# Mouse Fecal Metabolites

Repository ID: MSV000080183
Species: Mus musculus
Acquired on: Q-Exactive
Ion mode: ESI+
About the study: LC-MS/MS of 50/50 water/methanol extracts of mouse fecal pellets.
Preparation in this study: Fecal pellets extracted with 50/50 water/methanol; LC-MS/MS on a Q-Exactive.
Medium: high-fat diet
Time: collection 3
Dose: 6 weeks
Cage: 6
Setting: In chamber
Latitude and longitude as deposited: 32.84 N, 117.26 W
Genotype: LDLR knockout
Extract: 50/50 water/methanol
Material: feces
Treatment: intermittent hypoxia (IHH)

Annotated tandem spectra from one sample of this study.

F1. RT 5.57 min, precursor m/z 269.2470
strong (>30%): 57.070 [C4H9+] 67.055 [C5H7+] 69.070 [C5H9+] 71.086 [C5H11+ (loss of C12H22O2)] 81.070 [C6H9+ (loss of C11H24O2)] 83.086 [C6H11+ (loss of C11H22O2)] 93.070 [C7H9+ (loss of C10H24O2)] 95.085 [C7H11+ (loss of C10H22O2)] 97.065 [C6H9O+ (loss of C11H24O)] 97.101 [C7H13+ (loss of C10H20O2)] 107.086 [C8H11+ (loss of C9H22O2)] 109.101 [C8H13+ (loss of C9H20O2)] 121.101 [C9H13+ (loss of C8H20O2)] 123.117 [C9H15+ (loss of C8H18O2)] 135.117 [C10H15+ (loss of C7H18O2)] 149.132 219.211 [C16H27+ (loss of CH6O2)] 237.221 [C16H29O+ (loss of CH4O)]
-> The ion is C17H33O2+. Confidence 1.00.
Structure candidates for C17H34O3 [M+H-H2O]+, most likely first: methyl 7-hydroxyhexadecanoate, CCCCCCCCCC(O)CCCCCC(=O)OC (0.07); methyl 10-hydroxyhexadecanoate, CCCCCCC(O)CCCCCCCCC(=O)OC (0.07); methyl 8-hydroxyhexadecanoate, CCCCCCCCC(O)CCCCCCC(=O)OC (0.06); methyl 6-hydroxyhexadecanoate, CCCCCCCCCCC(O)CCCCC(=O)OC (0.05); methyl 9-hydroxyhexadecanoate, CCCCCCCC(O)CCCCCCCC(=O)OC (0.03); something else (0.72)

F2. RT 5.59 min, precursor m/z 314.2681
strong (>30%): 57.070 [C4H9+] 69.070 [C5H9+] 76.040 [C2H6NO2+] 81.070 [C6H9+] 83.086 [C6H11+] 95.086 [C7H11+] 97.101 [C7H13+] 109.101 [C8H13+] 187.112
medium (5-30%): 55.055 [C4H7+] 67.055 [C5H7+] 71.086 [C5H11+] 107.086 111.117 121.101 123.117 [C9H15+ (loss of C9H21NO3)] 133.101 269.190
-> Level 3: C18H35NO3 | [M+H]+ | N-palmitoylglycine or isomer | C(CCCCCCCCCC)CCCCC(=O)NCC(=O)O The spectrum does not place double bonds or branches.

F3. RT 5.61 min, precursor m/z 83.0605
strong (>30%): 56.050 [C3H6N+ (loss of HCN)] 83.060 [precursor]
weak (<5%): 57.053
-> Ion C4H7N2+, likely [M+H]+ of C4H6N2; structure open. Confidence 0.95.
Structure candidates for C4H6N2 [M+H]+, most likely first: Fomepizole, Cc1cn[nH]c1 (0.39); 4-methylimidazole, Cc1cnc[nH]1 (0.09); something else (0.52)
